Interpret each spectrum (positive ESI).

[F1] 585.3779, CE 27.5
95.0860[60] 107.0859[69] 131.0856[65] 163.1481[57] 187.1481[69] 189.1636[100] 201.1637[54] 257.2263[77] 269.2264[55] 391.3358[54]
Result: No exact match. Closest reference: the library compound, CC(=O)OCC1(C)C(OC(C)=O)CCC2(C)CC3CCC4=C(CC(=O)C5C4(C)CCC(OC(C)=O)C5(C)C)CC3(C)CC21 ([M+H]+ 599.3942), shifted by -14.0157 (-CH2). That gives C35H52O7 ([M+H]+). Reads as one CH2 fewer (demethylated form or lower homolog). The scaffold is a hypothesis.
Peak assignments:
391.3358 C29H43+ loss of C6H10O7
257.2263 C19H29+
201.1637 C15H21+
189.1636 C14H21+
187.1481 C14H19+
163.1481 C12H19+
131.0856 C10H11+
107.0859 C8H11+
95.0860 C7H11+

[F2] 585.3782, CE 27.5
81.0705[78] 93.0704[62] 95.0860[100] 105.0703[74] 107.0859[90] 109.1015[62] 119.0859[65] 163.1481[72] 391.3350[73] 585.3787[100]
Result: Composition C35H53O7+; not identified further.
Peak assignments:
585.3787 C35H53O7+ precursor
391.3350 C29H43+ loss of C6H10O7
163.1481 C12H19+
119.0859 C9H11+
109.1015 C8H13+
107.0859 C8H11+
105.0703 C8H9+
95.0860 C7H11+
93.0704 C7H9+
81.0705 C6H9+

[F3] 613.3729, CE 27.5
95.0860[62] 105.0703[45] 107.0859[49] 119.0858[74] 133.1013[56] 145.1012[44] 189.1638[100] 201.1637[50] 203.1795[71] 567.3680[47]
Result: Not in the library, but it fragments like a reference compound (CC(=O)OCC1(C)C(OC(C)=O)CCC2(C)CC3CCC4=C(CC(=O)C5C4(C)CCC(OC(C)=O)C5(C)C)CC3(C)CC21) offset by +13.9793 = +O -H2. Formula C36H52O8, [M+H]+. Most simply CH2 oxidized to a carbonyl, position undetermined. The formula is firmer than the structure.
Peak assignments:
203.1795 C15H23+
201.1637 C15H21+
189.1638 C14H21+
145.1012 C11H13+
133.1013 C10H13+
119.0858 C9H11+
107.0859 C8H11+
105.0703 C8H9+
95.0860 C7H11+

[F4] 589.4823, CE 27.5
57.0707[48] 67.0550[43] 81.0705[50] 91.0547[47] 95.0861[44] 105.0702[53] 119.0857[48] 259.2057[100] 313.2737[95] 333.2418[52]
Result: C37H65O5+; most likely C37H64O5 as [M+H]+. No structure assigned. Class: Glycerolipids.
Peak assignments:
333.2418 C21H33O3+
313.2737 C19H37O3+
259.2057 C18H27O+
119.0857 C9H11+
105.0702 C8H9+
95.0861 C7H11+
91.0547 C7H7+
81.0705 C6H9+
67.0550 C5H7+
57.0707 C4H9+

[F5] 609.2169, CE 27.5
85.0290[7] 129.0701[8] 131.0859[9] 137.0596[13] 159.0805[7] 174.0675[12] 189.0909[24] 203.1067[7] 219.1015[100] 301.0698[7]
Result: C29H37O14+; most likely C29H36O14 as [M+H]+. No structure assigned. Class: Lignan glycosides.
Peak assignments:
301.0698 C16H13O6+
219.1015 C13H15O3+
203.1067 C13H15O2+
189.0909 C12H13O2+
174.0675 C11H10O2+•
159.0805 C11H11O+
137.0596 C8H9O2+
131.0859 C10H11+
129.0701 C10H9+
85.0290 C4H5O2+
Ranked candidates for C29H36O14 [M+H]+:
0.11 COc1cc(C2c3cc(O)c(OC)cc3CC(CO)C2COC2OC(COC(=O)CC(=O)O)C(O)C(O)C2O)ccc1O (in silico)
0.89 none of these

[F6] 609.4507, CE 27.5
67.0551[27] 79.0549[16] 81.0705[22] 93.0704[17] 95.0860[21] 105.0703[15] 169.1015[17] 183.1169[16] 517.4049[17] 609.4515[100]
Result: Composition C39H61O5+; not identified further.
Peak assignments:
609.4515 C39H61O5+ precursor
517.4049 C36H53O2+ loss of C3H8O3
183.1169 C14H15+
169.1015 C13H13+
105.0703 C8H9+
95.0860 C7H11+
93.0704 C7H9+
81.0705 C6H9+
79.0549 C6H7+
67.0551 C5H7+

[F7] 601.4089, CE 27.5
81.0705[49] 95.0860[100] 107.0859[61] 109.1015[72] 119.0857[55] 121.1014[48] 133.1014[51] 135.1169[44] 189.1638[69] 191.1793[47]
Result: Composition C36H57O7+; not identified further.
Peak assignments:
191.1793 C14H23+
189.1638 C14H21+
135.1169 C10H15+
133.1014 C10H13+
121.1014 C9H13+
119.0857 C9H11+
109.1015 C8H13+
107.0859 C8H11+
95.0860 C7H11+
81.0705 C6H9+

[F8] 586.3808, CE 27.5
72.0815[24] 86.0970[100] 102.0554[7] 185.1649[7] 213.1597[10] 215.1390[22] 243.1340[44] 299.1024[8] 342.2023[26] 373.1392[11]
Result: C28H52N5O8+; most likely C28H51N5O8 as [M+H]+. No structure assigned. Class: Carboxylic acids and derivatives.
Peak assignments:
342.2023 C16H28N3O5+
299.1024 C16H15N2O4+
243.1340 C11H19N2O4+
215.1390 C10H19N2O3+
213.1597 C11H21N2O2+
185.1649 C10H21N2O+
102.0554 C4H8NO2+
86.0970 C5H12N+
72.0815 C4H10N+

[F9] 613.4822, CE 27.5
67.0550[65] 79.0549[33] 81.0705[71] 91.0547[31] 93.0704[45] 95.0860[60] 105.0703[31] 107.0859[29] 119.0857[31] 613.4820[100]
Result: C39H65O5+; most likely C39H64O5 as [M+H]+. No structure assigned. Class: Glycerolipids.
Peak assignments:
613.4820 C39H65O5+ precursor
119.0857 C9H11+
107.0859 C8H11+
105.0703 C8H9+
95.0860 C7H11+
93.0704 C7H9+
91.0547 C7H7+
81.0705 C6H9+
79.0549 C6H7+
67.0550 C5H7+

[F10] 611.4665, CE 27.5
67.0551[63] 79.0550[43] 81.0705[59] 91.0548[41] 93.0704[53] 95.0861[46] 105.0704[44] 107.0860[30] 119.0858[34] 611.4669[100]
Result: Composition C39H63O5+; not identified further.
Peak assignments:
611.4669 C39H63O5+ precursor
119.0858 C9H11+
107.0860 C8H11+
105.0704 C8H9+
95.0861 C7H11+
93.0704 C7H9+
91.0548 C7H7+
81.0705 C6H9+
79.0550 C6H7+
67.0551 C5H7+

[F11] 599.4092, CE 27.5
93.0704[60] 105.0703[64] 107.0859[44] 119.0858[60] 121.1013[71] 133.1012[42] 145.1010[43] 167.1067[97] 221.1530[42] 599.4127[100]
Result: Composition C40H55O4+; not identified further. Class: Prenol lipids.
Peak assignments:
599.4127 C40H55O4+ precursor
221.1530 C14H21O2+
167.1067 C10H15O2+
145.1010 C11H13+
133.1012 C10H13+
121.1013 C9H13+
119.0858 C9H11+
107.0859 C8H11+
105.0703 C8H9+
93.0704 C7H9+

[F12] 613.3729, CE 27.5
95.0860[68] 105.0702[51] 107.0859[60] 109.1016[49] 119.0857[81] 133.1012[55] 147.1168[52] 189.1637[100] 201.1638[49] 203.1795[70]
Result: Composition C36H53O8+; not identified further. Class: Prenol lipids.
Peak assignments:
203.1795 C15H23+
201.1638 C15H21+
189.1637 C14H21+
147.1168 C11H15+
133.1012 C10H13+
119.0857 C9H11+
109.1016 C8H13+
107.0859 C8H11+
105.0702 C8H9+
95.0860 C7H11+

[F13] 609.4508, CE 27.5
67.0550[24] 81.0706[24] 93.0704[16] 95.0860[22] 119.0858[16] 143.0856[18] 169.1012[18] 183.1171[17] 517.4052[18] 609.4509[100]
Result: Composition C39H61O5+; not identified further.
Peak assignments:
609.4509 C39H61O5+ precursor
517.4052 C36H53O2+ loss of C3H8O3
183.1171 C14H15+
169.1012 C13H13+
143.0856 C11H11+
119.0858 C9H11+
95.0860 C7H11+
93.0704 C7H9+
81.0706 C6H9+
67.0550 C5H7+

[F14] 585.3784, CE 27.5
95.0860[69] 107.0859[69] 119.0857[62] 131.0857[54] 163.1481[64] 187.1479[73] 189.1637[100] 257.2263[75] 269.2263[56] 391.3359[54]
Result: Level 3: related to the [M+H]+ ion of a known compound, CC(=O)OCC1(C)C(OC(C)=O)CCC2(C)CC3CCC4=C(CC(=O)C5C4(C)CCC(OC(C)=O)C5(C)C)CC3(C)CC21, with -CH2 (-14.0157 Da). Likely C35H52O7, observed as [M+H]+. Probably one CH2 fewer (demethylated form or lower homolog); the site is not known. The link is tentative.
Peak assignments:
391.3359 C29H43+ loss of C6H10O7
257.2263 C19H29+
189.1637 C14H21+
187.1479 C14H19+
163.1481 C12H19+
131.0857 C10H11+
119.0857 C9H11+
107.0859 C8H11+
95.0860 C7H11+

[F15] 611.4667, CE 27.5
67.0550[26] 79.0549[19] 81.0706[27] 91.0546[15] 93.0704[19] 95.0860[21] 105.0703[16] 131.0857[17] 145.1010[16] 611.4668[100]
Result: Composition C39H63O5+; not identified further.
Peak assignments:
611.4668 C39H63O5+ precursor
145.1010 C11H13+
131.0857 C10H11+
105.0703 C8H9+
95.0860 C7H11+
93.0704 C7H9+
91.0546 C7H7+
81.0706 C6H9+
79.0549 C6H7+
67.0550 C5H7+

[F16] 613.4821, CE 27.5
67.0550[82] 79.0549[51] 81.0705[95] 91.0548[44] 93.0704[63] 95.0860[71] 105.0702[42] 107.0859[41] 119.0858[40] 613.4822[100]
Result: C39H65O5+; most likely C39H64O5 as [M+H]+. No structure assigned. Class: Glycerolipids.
Peak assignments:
613.4822 C39H65O5+ precursor
119.0858 C9H11+
107.0859 C8H11+
105.0702 C8H9+
95.0860 C7H11+
93.0704 C7H9+
91.0548 C7H7+
81.0705 C6H9+
79.0549 C6H7+
67.0550 C5H7+

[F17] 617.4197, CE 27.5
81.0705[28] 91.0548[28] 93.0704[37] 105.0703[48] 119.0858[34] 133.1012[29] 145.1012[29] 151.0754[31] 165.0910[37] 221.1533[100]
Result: C40H57O5+; most likely C40H56O5 as [M+H]+. No structure assigned. Class: Prenol lipids.
Peak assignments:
221.1533 C14H21O2+
165.0910 C10H13O2+
151.0754 C9H11O2+
145.1012 C11H13+
133.1012 C10H13+
119.0858 C9H11+
105.0703 C8H9+
93.0704 C7H9+
91.0548 C7H7+
81.0705 C6H9+

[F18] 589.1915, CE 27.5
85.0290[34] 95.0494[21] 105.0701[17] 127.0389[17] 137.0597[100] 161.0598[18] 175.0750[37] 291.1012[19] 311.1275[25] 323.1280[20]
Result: Composition C29H33O13+; not identified further.
Peak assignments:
323.1280 C20H19O4+
311.1275 C19H19O4+
291.1012 C19H15O3+
175.0750 C11H11O2+
161.0598 C10H9O2+
137.0597 C8H9O2+
127.0389 C6H7O3+
105.0701 C8H9+
95.0494 C6H7O+
85.0290 C4H5O2+

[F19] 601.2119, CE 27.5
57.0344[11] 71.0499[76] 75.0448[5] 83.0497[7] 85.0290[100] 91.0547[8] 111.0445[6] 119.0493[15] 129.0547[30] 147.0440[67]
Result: Composition C27H37O15+; not identified further.
Peak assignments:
147.0440 C9H7O2+
129.0547 C6H9O3+
119.0493 C8H7O+
111.0445 C6H7O2+
91.0547 C7H7+
85.0290 C4H5O2+
83.0497 C5H7O+
75.0448 C3H7O2+
71.0499 C4H7O+
57.0344 C3H5O+

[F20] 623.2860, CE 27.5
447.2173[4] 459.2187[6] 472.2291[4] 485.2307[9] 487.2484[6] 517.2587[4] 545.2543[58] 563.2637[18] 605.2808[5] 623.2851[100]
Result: C36H39N4O6+; most likely C36H38N4O6 as [M+H]+. No structure assigned. Class: Tetrapyrroles and derivatives.
Peak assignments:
623.2851 C36H39N4O6+ precursor
563.2637 C34H35N4O4+ loss of C2H4O2
545.2543 C34H33N4O3+ loss of C2H6O3
485.2307 C29H31N3O4+•
459.2187 C30H27N4O+ loss of C6H12O5
Ranked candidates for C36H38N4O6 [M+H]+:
0.10 C=Cc1c(C)c2cc3nc(cc4nc(cc5[nH]c(cc1[nH]2)c(C)c5CCC(=O)O)C(CCC(=O)O)=C4C)C(C)=C3C(C)OC(C)=O
0.05 C=Cc1c(C)c2cc3nc(cc4nc(cc5[nH]c(cc1[nH]2)c(C)c5C(C)OC(C)=O)C(C)=C4CCC(=O)O)C(CCC(=O)O)=C3C
0.85 none of these

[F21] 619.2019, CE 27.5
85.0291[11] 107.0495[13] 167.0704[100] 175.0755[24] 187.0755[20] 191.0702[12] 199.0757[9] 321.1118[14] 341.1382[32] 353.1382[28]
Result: Composition C30H35O14+; not identified further. Class: 2-arylbenzofuran flavonoids.
Peak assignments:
353.1382 C21H21O5+
341.1382 C20H21O5+
321.1118 C20H17O4+
199.0757 C13H11O2+
191.0702 C11H11O3+
187.0755 C12H11O2+
175.0755 C11H11O2+
167.0704 C9H11O3+
107.0495 C7H7O+
85.0291 C4H5O2+

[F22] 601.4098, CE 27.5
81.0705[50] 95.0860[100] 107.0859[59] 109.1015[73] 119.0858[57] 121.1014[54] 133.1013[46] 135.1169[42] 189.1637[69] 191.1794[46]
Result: Composition C36H57O7+; not identified further.
Peak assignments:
191.1794 C14H23+
189.1637 C14H21+
135.1169 C10H15+
133.1013 C10H13+
121.1014 C9H13+
119.0858 C9H11+
109.1015 C8H13+
107.0859 C8H11+
95.0860 C7H11+
81.0705 C6H9+

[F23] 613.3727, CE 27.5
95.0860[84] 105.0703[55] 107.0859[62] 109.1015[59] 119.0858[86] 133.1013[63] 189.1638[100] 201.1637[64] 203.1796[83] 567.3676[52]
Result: Composition C36H53O8+; not identified further. Class: Prenol lipids.
Peak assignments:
567.3676 C35H51O6+ loss of CH2O2
203.1796 C15H23+
201.1637 C15H21+
189.1638 C14H21+
133.1013 C10H13+
119.0858 C9H11+
109.1015 C8H13+
107.0859 C8H11+
105.0703 C8H9+
95.0860 C7H11+

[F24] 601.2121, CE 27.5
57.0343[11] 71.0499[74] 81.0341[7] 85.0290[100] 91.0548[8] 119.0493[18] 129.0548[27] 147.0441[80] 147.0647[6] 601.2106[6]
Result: Composition C27H37O15+; not identified further.
Peak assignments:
601.2106 C27H37O15+ precursor
147.0647 C6H11O4+
147.0441 C9H7O2+
129.0548 C6H9O3+
119.0493 C8H7O+
91.0548 C7H7+
85.0290 C4H5O2+
81.0341 C5H5O+
71.0499 C4H7O+
57.0343 C3H5O+

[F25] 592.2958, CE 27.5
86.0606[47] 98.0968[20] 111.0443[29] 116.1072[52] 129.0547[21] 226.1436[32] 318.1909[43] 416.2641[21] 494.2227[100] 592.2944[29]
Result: Ion formula probably C27H46NO13+.
Peak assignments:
592.2944 C27H46NO13+ precursor
494.2227 C21H36NO12+ loss of C6H10O
416.2641 C21H38NO7+ loss of C6H8O6
318.1909 C15H28NO6+
226.1436 C12H20NO3+
129.0547 C6H9O3+
116.1072 C6H14NO+
111.0443 C6H7O2+
98.0968 C6H12N+
86.0606 C4H8NO+

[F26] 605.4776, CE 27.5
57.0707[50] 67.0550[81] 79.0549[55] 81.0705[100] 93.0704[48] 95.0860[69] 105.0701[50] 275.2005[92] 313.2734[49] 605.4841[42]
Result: Composition C37H65O6+; not identified further.
Peak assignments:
605.4841 C37H65O6+ precursor
313.2734 C19H37O3+
275.2005 C18H27O2+
105.0701 C8H9+
95.0860 C7H11+
93.0704 C7H9+
81.0705 C6H9+
79.0549 C6H7+
67.0550 C5H7+
57.0707 C4H9+

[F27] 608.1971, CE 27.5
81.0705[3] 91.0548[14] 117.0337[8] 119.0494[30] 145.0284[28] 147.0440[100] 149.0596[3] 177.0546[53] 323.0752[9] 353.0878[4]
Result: C28H34NO14+; most likely C28H30O14 as [M+NH4]+. No structure assigned.
Peak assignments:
353.0878 C16H17O9+
323.0752 C15H15O8+
177.0546 C10H9O3+
147.0440 C9H7O2+
145.0284 C9H5O2+
119.0494 C8H7O+
117.0337 C8H5O+
91.0548 C7H7+

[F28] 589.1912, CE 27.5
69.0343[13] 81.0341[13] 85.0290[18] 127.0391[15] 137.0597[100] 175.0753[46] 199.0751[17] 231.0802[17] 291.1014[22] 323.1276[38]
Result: Composition C29H33O13+; not identified further.
Peak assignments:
323.1276 C20H19O4+
291.1014 C19H15O3+
231.0802 C17H11O+
199.0751 C13H11O2+
175.0753 C11H11O2+
137.0597 C8H9O2+
127.0391 C6H7O3+
85.0290 C4H5O2+
81.0341 C5H5O+
69.0343 C4H5O+

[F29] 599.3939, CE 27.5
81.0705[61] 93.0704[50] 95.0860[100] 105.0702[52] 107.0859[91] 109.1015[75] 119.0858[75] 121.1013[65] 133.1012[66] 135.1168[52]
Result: Composition C36H55O7+; not identified further.
Peak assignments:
135.1168 C10H15+
133.1012 C10H13+
121.1013 C9H13+
119.0858 C9H11+
109.1015 C8H13+
107.0859 C8H11+
105.0702 C8H9+
95.0860 C7H11+
93.0704 C7H9+
81.0705 C6H9+

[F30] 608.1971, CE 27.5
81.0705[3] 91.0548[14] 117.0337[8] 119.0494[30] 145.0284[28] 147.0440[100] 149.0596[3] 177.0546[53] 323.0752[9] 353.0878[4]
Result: C28H34NO14+; most likely C28H30O14 as [M+NH4]+. No structure assigned.
Peak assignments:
353.0878 C16H17O9+
323.0752 C15H15O8+
177.0546 C10H9O3+
147.0440 C9H7O2+
145.0284 C9H5O2+
119.0494 C8H7O+
117.0337 C8H5O+
91.0548 C7H7+

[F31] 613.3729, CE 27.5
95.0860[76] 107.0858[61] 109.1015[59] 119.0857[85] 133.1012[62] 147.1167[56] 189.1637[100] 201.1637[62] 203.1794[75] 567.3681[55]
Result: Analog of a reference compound (CC(=O)OCC1(C)C(OC(C)=O)CCC2(C)CC3CCC4=C(CC(=O)C5C4(C)CCC(OC(C)=O)C5(C)C)CC3(C)CC21); mass difference +13.9793, +O -H2. That gives C36H52O8 ([M+H]+). Suggests CH2 oxidized to a carbonyl. The formula is firmer than the structure.
Peak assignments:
203.1794 C15H23+
201.1637 C15H21+
189.1637 C14H21+
147.1167 C11H15+
133.1012 C10H13+
119.0857 C9H11+
109.1015 C8H13+
107.0858 C8H11+
95.0860 C7H11+

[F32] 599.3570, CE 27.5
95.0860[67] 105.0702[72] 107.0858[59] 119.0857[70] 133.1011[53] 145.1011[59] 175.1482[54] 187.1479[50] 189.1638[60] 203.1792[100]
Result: Composition C35H51O8+; not identified further.
Peak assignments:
203.1792 C15H23+
189.1638 C14H21+
187.1479 C14H19+
175.1482 C13H19+
145.1011 C11H13+
133.1011 C10H13+
119.0857 C9H11+
107.0858 C8H11+
105.0702 C8H9+
95.0860 C7H11+

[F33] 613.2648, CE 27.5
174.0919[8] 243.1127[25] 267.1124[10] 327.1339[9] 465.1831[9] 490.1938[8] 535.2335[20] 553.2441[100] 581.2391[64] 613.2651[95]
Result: C34H37N4O7+; most likely C34H36N4O7 as [M+H]+. No structure assigned. Class: Tetrapyrroles and derivatives.
Peak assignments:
613.2651 C34H37N4O7+ precursor
581.2391 C33H33N4O6+ loss of CH4O
553.2441 C32H33N4O5+ loss of C2H4O2
535.2335 C32H31N4O4+ loss of C2H6O3
327.1339 C18H19N2O4+
267.1124 C16H15N2O2+
243.1127 C14H15N2O2+
174.0919 C11H12NO+

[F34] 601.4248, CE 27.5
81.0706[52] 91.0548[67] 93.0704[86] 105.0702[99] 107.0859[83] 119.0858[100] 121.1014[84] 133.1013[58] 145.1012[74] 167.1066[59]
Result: Composition C40H57O4+; not identified further. Class: Prenol lipids.
Peak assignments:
167.1066 C10H15O2+
145.1012 C11H13+
133.1013 C10H13+
121.1014 C9H13+
119.0858 C9H11+
107.0859 C8H11+
105.0702 C8H9+
93.0704 C7H9+
91.0548 C7H7+
81.0706 C6H9+

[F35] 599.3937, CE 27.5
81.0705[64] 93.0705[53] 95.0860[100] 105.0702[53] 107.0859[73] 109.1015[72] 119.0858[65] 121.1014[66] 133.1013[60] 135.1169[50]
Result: C36H55O7+; most likely C36H58O9 as [M+H-2H2O]+. No structure assigned.
Peak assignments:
135.1169 C10H15+
133.1013 C10H13+
121.1014 C9H13+
119.0858 C9H11+
109.1015 C8H13+
107.0859 C8H11+
105.0702 C8H9+
95.0860 C7H11+
93.0705 C7H9+
81.0705 C6H9+
Ranked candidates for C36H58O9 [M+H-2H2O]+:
0.24 soyasapogenol B 3-O-beta-glucuronide, CC1(C)CC(O)C2(C)CCC3(C)C(=CCC4C5(C)CCC(OC6OC(C(=O)O)C(O)C(O)C6O)C(C)(CO)C5CCC43C)C2C1
0.76 none of these

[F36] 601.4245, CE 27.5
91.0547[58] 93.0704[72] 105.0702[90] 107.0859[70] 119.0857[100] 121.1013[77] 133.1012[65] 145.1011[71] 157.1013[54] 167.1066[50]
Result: Composition C40H57O4+; not identified further. Class: Prenol lipids.
Peak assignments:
167.1066 C10H15O2+
157.1013 C12H13+
145.1011 C11H13+
133.1012 C10H13+
121.1013 C9H13+
119.0857 C9H11+
107.0859 C8H11+
105.0702 C8H9+
93.0704 C7H9+
91.0547 C7H7+

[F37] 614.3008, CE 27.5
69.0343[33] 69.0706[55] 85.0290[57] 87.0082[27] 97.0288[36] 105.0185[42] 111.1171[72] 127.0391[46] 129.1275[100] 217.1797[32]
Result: C26H48NO15+; most likely C26H44O15 as [M+NH4]+. No structure assigned.
Peak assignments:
217.1797 C12H25O3+
129.1275 C8H17O+
127.0391 C6H7O3+
111.1171 C8H15+
105.0185 C3H5O4+
97.0288 C5H5O2+
87.0082 C3H3O3+
85.0290 C4H5O2+
69.0706 C5H9+
69.0343 C4H5O+

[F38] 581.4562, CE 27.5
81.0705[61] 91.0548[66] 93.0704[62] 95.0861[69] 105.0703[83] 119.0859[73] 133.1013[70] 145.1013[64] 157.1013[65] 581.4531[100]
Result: No annotation.

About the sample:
Organism listed for the study: Sesbania cannabina
Mass spectrometer: Q Exactive
Dataset: Reference metabolome of Sesbania cannabina, several tissues, redundant spectra removed
